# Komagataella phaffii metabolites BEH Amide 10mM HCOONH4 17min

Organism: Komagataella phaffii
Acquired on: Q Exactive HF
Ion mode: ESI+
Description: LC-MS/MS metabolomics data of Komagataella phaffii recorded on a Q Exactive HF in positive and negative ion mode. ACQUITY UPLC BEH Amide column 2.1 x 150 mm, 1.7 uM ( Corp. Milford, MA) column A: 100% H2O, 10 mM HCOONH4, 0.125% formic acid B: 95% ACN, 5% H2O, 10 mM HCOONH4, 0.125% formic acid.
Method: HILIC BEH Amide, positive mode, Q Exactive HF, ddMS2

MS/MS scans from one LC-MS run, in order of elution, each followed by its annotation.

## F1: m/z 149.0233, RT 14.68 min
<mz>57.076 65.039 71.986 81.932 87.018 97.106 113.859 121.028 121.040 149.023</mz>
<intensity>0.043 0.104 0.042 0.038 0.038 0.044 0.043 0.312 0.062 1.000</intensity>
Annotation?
Ion formula C8H5O3+; adduct and structure open. May be an in-source fragment.
Peak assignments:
- 149.023 C8H5O3+ (precursor)
- 121.028 C7H5O2+ (loss of CO)
- 65.039 C5H5+ (loss of C3O3)

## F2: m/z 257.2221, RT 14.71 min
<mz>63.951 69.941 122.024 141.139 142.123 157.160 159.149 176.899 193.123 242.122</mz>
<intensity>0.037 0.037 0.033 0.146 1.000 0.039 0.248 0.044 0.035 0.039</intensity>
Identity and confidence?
Ion C14H29N2O2+, likely [M+H]+ of C14H28N2O2; structure open.
Candidates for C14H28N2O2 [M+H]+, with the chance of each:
- N-[2-(hexanoylamino)ethyl]hexanamide, CCCCCC(=O)NCCNC(=O)CCCCC: 25%
- 2-ethyl-N-[2-(2-ethylbutanoylamino)ethyl]butanamide, CCC(CC)C(=O)NCCNC(=O)C(CC)CC: 6%
- none of these: 69%
Peak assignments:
- 159.149 C8H19N2O+ (loss of C6H10O)
- 142.123 C8H16NO+ (loss of C6H13NO)
- 141.139 C8H17N2+ (loss of C6H12O2)

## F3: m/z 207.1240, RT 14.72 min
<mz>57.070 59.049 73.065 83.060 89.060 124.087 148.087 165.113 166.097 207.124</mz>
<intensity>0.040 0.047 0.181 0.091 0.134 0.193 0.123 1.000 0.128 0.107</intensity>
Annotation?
Ion formula C10H15N4O+; adduct and structure open.
Peak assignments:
- 207.124 C10H15N4O+ (precursor)
- 166.097 C8H12N3O+ (loss of C2H3N)
- 165.113 C8H13N4+ (loss of C2H2O)
- 148.087 C8H10N3+ (loss of C2H5NO)
- 124.087 C6H10N3+ (loss of C4H5NO)
- 83.060 C4H7N2+ (loss of C6H8N2O)
- 73.065 C4H9O+ (loss of C6H6N4)
- 59.049 C3H7O+ (loss of C7H8N4)
- 57.070 C4H9+ (loss of C6H6N4O)

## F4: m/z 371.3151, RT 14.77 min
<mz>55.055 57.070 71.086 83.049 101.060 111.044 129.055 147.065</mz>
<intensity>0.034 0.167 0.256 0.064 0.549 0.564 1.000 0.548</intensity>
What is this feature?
C22H42O4, seen as [M+H]+. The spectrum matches Di(2-ethylhexyl) adipate, CCCCC(CC)COC(=O)CCCCC(=O)OCC(CC)CCCC (MSI level 2).
Peak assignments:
- 147.065 C6H11O4+
- 129.055 C6H9O3+
- 111.044 C6H7O2+
- 101.060 C5H9O2+
- 83.049 C5H7O+
- 71.086 C5H11+
- 57.070 C4H9+ from *CCCC
- 55.055 C4H7+

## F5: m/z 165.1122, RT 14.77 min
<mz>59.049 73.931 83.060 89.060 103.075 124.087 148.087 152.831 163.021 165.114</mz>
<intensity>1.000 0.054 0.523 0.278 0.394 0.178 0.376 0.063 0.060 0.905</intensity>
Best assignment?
Ion formula C7H17O4+; adduct and structure open.
Peak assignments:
- 165.114 C7H17O4+ (precursor)
- 103.075 C5H11O2+ (loss of C2H6O2)
- 89.060 C4H9O2+ (loss of C3H8O2)
- 59.049 C3H7O+ (loss of C4H10O3)
